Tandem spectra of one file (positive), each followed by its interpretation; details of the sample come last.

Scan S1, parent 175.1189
70.066	100	C4H8N+
130.097	32	C5H12N3O+ (CH3NO lost)
113.070	18	C5H9N2O+ (CH6N2O lost)
116.070	17	C5H10NO2+ (CH5N3 lost)
159.077	9
175.118	8	C6H15N4O2+ precursor
158.093	7	C6H12N3O2+ (NH3 lost)
71.068	5
60.058	4
112.088	4
71.049	3
98.059	3
131.098	2
114.054	2
Result: Composition C6H15N4O2+; not identified further. Likely class: Carboxylic acids and derivatives. RT 0.2 min.

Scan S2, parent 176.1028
70.066	100	C4H8N+
113.070	58	C5H9N2O+ (CH5NO2 lost)
159.076	13	C6H11N2O3+ (NH3 lost)
130.098	10
116.071	10	C5H10NO2+ (*CCCC(N)C(=O)O)
114.055	6	C5H8NO2+ (CH6N2O lost)
71.069	5
86.060	4	C4H8NO+ (C2H6N2O2 lost)
114.074	3
98.060	3
96.044	2	C5H6NO+ (CH8N2O2 lost)
Result: Neutral formula C6H13N3O3 ([M+H]+); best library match Citrulline, SMILES NC(=O)NCCCC(N)C(=O)O. Compound class: Carboxylic acids and derivatives. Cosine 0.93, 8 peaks. RT 0.3 min.

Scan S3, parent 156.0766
110.071	100	C5H8N3+ (CH2O2 lost)
83.061	35	C4H7N2+ (C2H3NO2 lost)
81.045	27	C4H5N2+ (C2H5NO2 lost)
69.045	22
93.045	19	C5H5N2+ (CH5NO2 lost)
88.039	18
70.065	17
111.055	10	C5H7N2O+ (CH3NO lost)
82.053	10
113.071	10
111.073	7
95.062	5
Result: [M+H]+ of C6H9N3O2. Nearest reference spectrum histidine, NC(Cc1cnc[nH]1)C(=O)O; the fit is partial, so an isomer is as likely. Belongs to Carboxylic acids and derivatives. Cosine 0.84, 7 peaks. RT 0.3 min.

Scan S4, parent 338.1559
237.087	100	C11H13N2O4+
285.108	34	C12H17N2O6+ (2 H2O + NH3 lost)
267.097	23	C12H15N2O5+ (H9NO3 lost)
303.117	23	C12H19N2O7+ (H2O + NH3 lost)
254.114	21	C11H16N3O4+ (CH8O4 lost)
159.076	21	C6H11N2O3+
257.112	19	C11H17N2O5+ (CH7NO3 lost)
113.071	18	C5H9N2O+
239.102	12	C11H15N2O4+ (CH9NO4 lost)
238.089	11
114.055	11	C5H8NO2+
122.023	10	C6H4NO2+
225.090	9
150.091	9	C9H12NO+
114.100	8
193.095	8
127.037	7
194.081	6	C10H12NO3+
116.071	6	C5H10NO2+
200.044	6
152.034	5	C7H6NO3+
255.116	5
Result: Likely formula C12H23N3O8 ([M+H]+, ion C12H24N3O8+). RT 0.4 min.
Chance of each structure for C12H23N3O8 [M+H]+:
- NC(=O)NCCCC(NCC(=O)C(O)C(O)C(O)CO)C(=O)O (in silico) (0.12)
- NC(=O)NCCCC(NCC1(O)OC(CO)C(O)C1O)C(=O)O (in silico) (0.03)
- something else (0.85)

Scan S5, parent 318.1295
170.082	100	C8H12NO3+
214.071	91	C9H12NO5+
122.060	26	C7H8NO+
168.065	23	C8H10NO3+
110.068	22
166.049	21	C8H8NO3+
154.050	18	C7H8NO3+
190.098	16	C10H12N3O+
150.055	15	C8H8NO2+
152.071	15	C8H10NO2+
188.093	15	C11H12N2O+•
156.075	14
124.039	13	C6H6NO2+
196.061	12
134.061	12	C8H8NO+
232.080	11
140.070	11	C7H10NO2+
108.043	11
96.045	10	C5H6NO+
186.076	9	C8H12NO4+
97.029	9	C5H5O2+
148.040	9	C8H6NO2+
Result: Likely formula C12H19N3O7 ([M+H]+, ion C12H20N3O7+). RT 0.4 min.

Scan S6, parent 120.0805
103.054	100	C8H7+ (NH3 lost)
105.045	75
95.049	36
91.055	35	C7H7+ (CH3N lost)
77.039	28	C6H5+ (C2H5N lost)
120.080	20	C8H10N+ precursor
104.057	15
118.066	11
106.047	8
102.046	7
92.060	6
93.070	6	C7H9+ (HCN lost)
96.054	3
92.045	3
Result: Composition C8H10N+; not identified further. May be an in-source fragment. RT 0.5 min.

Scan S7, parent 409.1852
188.070	100	C11H10NO2+
205.097	19	C11H13N2O2+
146.059	18	C7H6N4+•
189.072	8
144.080	8	C10H10N+
159.091	8	C10H11N2+
203.052	6
227.081	5	C13H11N2O2+
132.079	3
147.062	3
170.064	2
Result: Composition C22H25N4O4+; not identified further. Likely class: Indoles and derivatives. RT 1.0 min.
Chance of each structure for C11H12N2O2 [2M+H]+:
- Tryptophan, NC(Cc1c[nH]c2ccccc12)C(=O)O (0.30)
- something else (0.70)

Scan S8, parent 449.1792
287.125	100	C15H20NaO4+
449.178	24	C21H30NaO9+ precursor
288.127	16
289.127	3
185.039	2
149.015	2
Result: Likely formula C21H30O9 ([M+Na]+, ion C21H30NaO9+). RT 3.8 min.

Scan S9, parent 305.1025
203.033	100	C11H7O4+ (*Oc1c2ccoc2cc2oc(=O)ccc12)
147.043	20
204.039	11
158.117	8
120.081	6
159.043	4	C10H7O2+
146.096	4
131.048	3
Result: C16H16O6, seen as [M+H]+. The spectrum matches Oxypeucedanin, CC(C)(O)C(O)COc1c2ccoc2cc2oc(=O)ccc12 (MSI level 2). (Phenylpropanoids and polyketides > Coumarins and derivatives). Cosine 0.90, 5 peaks. RT 4.5 min.

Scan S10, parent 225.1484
225.149	100	C13H21O3+ precursor
210.125	27	C12H18O3+•
195.101	22	C11H15O3+ (C2H6 lost)
177.090	13	C11H13O2+ (C2H8O lost)
149.099	5
127.075	5	C7H11O2+ (C6H10O lost)
109.066	5	C7H9O+
149.059	5
109.102	4
95.084	4
131.001	4
164.113	4
Result: Likely formula C13H20O3 ([M+H]+, ion C13H21O3+). Likely class: Pyrans. RT 5.5 min.

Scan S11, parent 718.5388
577.520	100	C37H69O4+
184.074	58	C5H15NO4P+
578.523	43
239.239	7
265.253	7	C18H33O+
339.296	7
579.529	6
437.193	5
Result: Composition C39H77NO8P+; not identified further. Likely class: Glycerophospholipids. RT 6.2 min.

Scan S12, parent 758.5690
184.074	100	C5H15NO4P+
577.518	14	C37H69O4+
758.567	10	C42H81NO8P+ precursor
185.077	8
578.523	3
575.505	2
Result: PC 34:2, C42H80NO8P, [M+H]+; phosphatidylcholine by its class-specific fragments. RT 6.7 min.

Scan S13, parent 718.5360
577.519	100	C37H69O4+
184.072	97	C5H15NO4P+
578.521	50
265.253	10	C18H33O+
185.078	8
125.003	7
579.536	6	C37H71O4+
308.292	5
339.291	4
239.233	4
313.275	4	C19H37O3+
95.083	4
Result: Composition C39H77NO8P+; not identified further. Likely class: Glycerophospholipids. RT 6.8 min.

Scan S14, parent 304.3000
212.237	100	C14H30N+ (C7H8 lost)
91.054	79	C7H7+
304.300	77	C21H38N+ precursor
213.241	13
92.058	6
Result: [M]+ of C21H38N: Benzododecinium, CCCCCCCCCCCC[N+](C)(C)Cc1ccccc1, or an isomer much like it. Likely class: Benzene and substituted derivatives. RT 6.9 min.
Chance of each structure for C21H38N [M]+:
- Benzododecinium, CCCCCCCCCCCC[N+](C)(C)Cc1ccccc1 (0.97)
- something else (0.03)

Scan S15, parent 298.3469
298.347	100	C20H44N+ precursor
186.222	14	C12H28N+
158.190	13	C10H24N+
187.225	1
184.206	1	C12H26N+
159.194	1
156.175	1	C10H22N+
Result: Composition C20H44N+; not identified further. Likely class: Organonitrogen compounds. RT 7.4 min.

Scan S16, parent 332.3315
240.268	100	C16H34N+ (C7H8 lost)
332.331	95	C23H42N+ precursor
91.054	61	C7H7+
241.271	17
92.059	3
Result: [M]+ of C23H42N: Benzyl-dimethyl-tetradecylammonium, CCCCCCCCCCCCCC[N+](C)(C)Cc1ccccc1, or an isomer much like it. Likely class: Benzene and substituted derivatives. RT 7.6 min.
Chance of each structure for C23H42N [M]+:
- Benzyl-dimethyl-tetradecylammonium, CCCCCCCCCCCCCC[N+](C)(C)Cc1ccccc1 (0.95)
- something else (0.05)

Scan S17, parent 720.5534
184.073	100	C5H15NO4P+
577.519	31	C37H69O4+
578.524	11
185.076	7
720.555	7	C39H79NO8P+ precursor
579.527	2
Result: phosphatidylcholine; PC 31:0; C39H78NO8P; [M+H]+. RT 7.8 min.

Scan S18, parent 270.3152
270.316	100	C18H40N+ precursor
85.101	11	C6H13+
71.085	6	C5H11+
83.086	2	C6H11+
Result: Composition C18H40N+; not identified further. Likely class: Organonitrogen compounds. RT 7.9 min.

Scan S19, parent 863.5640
603.534	100	C39H71O4+
604.540	50
605.541	10
263.234	4
341.307	4
265.251	3
267.270	2
806.567	2
339.287	2
606.543	2
Result: Likely formula C45H83O13P ([M+H]+, ion C45H84O13P+). Likely class: Glycerophospholipids. RT 8.3 min.

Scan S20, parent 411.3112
319.263	100	C21H35O2+ (C3H8O3 lost)
337.275	27
165.127	24	C11H17O+
320.270	21	C21H36O2+•
263.202	15
184.072	14	C9H12O4+•
291.270	8
109.059	7
107.084	6	C8H11+
198.974	5
411.315	5
Result: Likely formula C24H42O5 ([M+H]+, ion C24H43O5+). Likely class: Fatty Acyls. RT 8.5 min.

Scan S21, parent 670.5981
397.331	100	C24H45O4+
411.346	77	C25H47O4+
383.317	67	C23H43O4+
537.490	51
622.030	47
369.305	39
565.518	31	C36H69O4+
398.328	21
623.031	19
384.318	18
99.080	17	C6H11O+
425.374	17
370.301	16
412.346	16
566.526	15
575.515	13
83.084	12
538.491	11
587.496	11
81.071	10
225.221	10	C15H29O+
411.261	9
Result: Composition C40H80NO6+; not identified further. Likely class: Glycerolipids. RT 8.6 min.

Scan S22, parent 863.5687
603.535	100	C39H71O4+
604.539	44
605.546	11
184.072	4
262.051	4
341.305	4
263.237	3
265.251	3
123.116	3
267.269	2
109.101	2
Result: Likely formula C45H83O13P ([M+H]+, ion C45H84O13P+). Likely class: Glycerophospholipids. RT 8.8 min.

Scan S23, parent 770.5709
184.073	100	C5H15NO4P+
629.552	98	C41H73O4+
630.553	44
146.980	27
768.544	26
767.538	23
604.536	21
603.530	19
709.476	19
164.009	18
626.524	15	C37H73NO4P+
770.569	14	C43H81NO8P+ precursor
631.559	13
724.497	11
627.534	10	C41H71O4+
563.504	9	C36H67O4+
710.480	8
585.483	7
120.966	6
137.134	6
628.523	6
467.396	6
Result: Composition C43H81NO8P+; not identified further. Likely class: Glycerophospholipids. RT 8.9 min.

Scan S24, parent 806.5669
806.567	100	C46H81NO8P+ precursor
184.073	99	C5H15NO4P+
747.493	61	C43H72O8P+ (C3H9N lost)
146.981	60
623.502	59
748.499	30	C43H73O8P+•
601.518	26	C39H69O4+
624.506	25
207.996	11
602.526	8
625.508	7
749.501	7
603.531	6	C39H71O4+
86.097	6	C5H12N+
164.990	5
185.076	4
265.250	3
804.658	2
147.985	2
Result: Likely formula C46H80NO8P ([M+H]+, ion C46H81NO8P+). Likely class: Glycerophospholipids. RT 8.9 min.

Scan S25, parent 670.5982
397.333	100
383.315	91	C23H43O4+
411.346	70	C25H47O4+
565.517	67	C36H69O4+
537.487	51	C34H65O4+
369.300	48	C22H41O4+
384.321	26
398.335	23
566.524	20
412.354	20
622.026	16
239.234	14
538.490	13
587.501	12
575.502	12	C37H67O4+ (C3H13NO2 lost)
85.101	11	C6H13+
123.117	10	C9H15+
425.359	10
95.084	10
559.474	9
109.101	8	C8H13+
81.070	7	C6H9+
Result: Level 3: TG 37:0 | C40H76O6 | [M+NH4]+. RT 9.3 min.

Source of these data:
Source given for the study: food metagenome
Mass spectrometer: maXis
Study design: Untargeted LC-MS/MS metabolomics of non-fermented liquid foods and beverages such as sauces, juices, milks and sodas, from the Global FoodOmics project. Samples are ethanol extracts of diverse food items, with blanks and a standard mix as controls.
Extract: ethanol
Method: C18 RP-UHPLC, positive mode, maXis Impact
Data set: GFOP - Food - Plate8 normalLQ
